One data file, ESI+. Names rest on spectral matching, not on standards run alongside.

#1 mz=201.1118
79.054=202 [C6H7+] 93.070=197 [C7H9+] 109.101=166 [C8H13+] 119.085=211 [C9H11+] 121.101=147 [C9H13+] 137.096=247 [C9H13O+]
147.080=221 [C10H11O+] 165.091=999 [C10H13O2+] 183.102=571 [C10H15O3+] 201.112=450 [C10H17O4+ precursor]
The ion is C10H17O4+. Retention time: 2.8 min.

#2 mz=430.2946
70.979=102 89.059=73 161.132=80 [C12H17+] 170.117=344 [C9H16NO2+] 182.117=288 [C10H16NO2+] 196.133=92 [C11H18NO2+]
214.107=999 [C10H16NO4+] 271.206=98 412.283=715 [C26H38NO3+] 430.292=240 [C26H40NO4+ precursor]
Level 3: C26H39NO4 | [M+H]+ | CCC(C)c1c(O)c(C(=O)C2C3C(C)CC(C)CC3C=CC2C2(C)OC2C)c(O)n1C or isomer. Retention time: 2.8 min.

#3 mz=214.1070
57.070=110 [C4H9+] 81.070=23 85.065=66 [C5H9O+] 86.096=63 [C5H12N+] 102.018=31 149.940=67
154.086=27 172.096=999 [C8H14NO3+] 173.100=44 214.107=199 [C10H16NO4+ precursor]
The ion is C10H16NO4+. Retention time: 2.8 min.

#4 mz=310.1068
210.054=18 [C13H8NO2+] 210.091=8 238.086=218 [C15H12NO2+] 239.089=18 282.076=344 [C16H12NO4+] 283.079=28
310.107=999 [C18H16NO4+ precursor]
Ion formula probably C18H16NO4+. Retention time: 2.8 min.

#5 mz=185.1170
57.070=300 [C4H9+] 67.054=271 [C5H7+] 81.070=985 [C6H9+] 84.960=316 102.055=249 102.091=305
121.101=999 [C9H13+] 123.117=344 [C9H15+] 167.106=679 [C10H15O2+] 185.117=928 [C10H17O3+ precursor]
Likely formula C10H16O3 ([M+H]+, ion C10H17O3+). Retention time: 2.8 min.

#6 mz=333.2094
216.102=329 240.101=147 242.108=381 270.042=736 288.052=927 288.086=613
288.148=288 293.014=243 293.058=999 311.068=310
No confident match or formula. Retention time: 2.8 min.

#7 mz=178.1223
58.065=152 [C3H8N+] 91.054=64 [C7H7+] 95.049=48 [C6H7O+] 105.070=56 [C8H9+] 119.049=358 [C8H7O+] 133.065=97 [C9H9O+]
135.044=55 151.075=37 161.059=175 178.122=999 [C11H16NO+ precursor]
The ion is C11H16NO+. Retention time: 2.8 min.
Possible structures for C11H16NO [M]+ (probability): (2-formylphenyl)methyl-trimethylazanium, C[N+](C)(C)Cc1ccccc1C=O, p=0.25 | trimethyl(phenacyl)azanium, C[N+](C)(C)CC(=O)c1ccccc1, p=0.04 | (3-formylphenyl)methyl-trimethylazanium, C[N+](C)(C)Cc1cccc(C=O)c1, p=0.03 | other, p=0.68

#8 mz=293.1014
201.091=67 [C13H13O2+] 213.091=52 [C14H13O2+] 228.913=47 229.086=221 [C14H13O3+] 231.102=42 [C14H15O3+] 239.070=67 [C15H11O3+]
257.080=999 [C15H13O4+] 258.084=74 275.091=352 [C15H15O5+] 293.102=50 [C15H17O6+ precursor]
Altenuene, C15H16O6, [M+H]+, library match (level 2). SMILES COc1cc(O)c2c(c1)C1=CC(O)C(O)CC1(C)OC2=O. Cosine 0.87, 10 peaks. Retention time: 2.8 min.

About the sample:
MS platform: Q Exactive
Preparation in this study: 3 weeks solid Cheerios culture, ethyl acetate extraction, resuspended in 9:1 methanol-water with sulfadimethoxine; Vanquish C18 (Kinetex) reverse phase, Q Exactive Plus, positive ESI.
Run type: standard
Extract: ethyl acetate
Method: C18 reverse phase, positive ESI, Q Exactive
Project: Chemical and Genetic Fungal Diversity
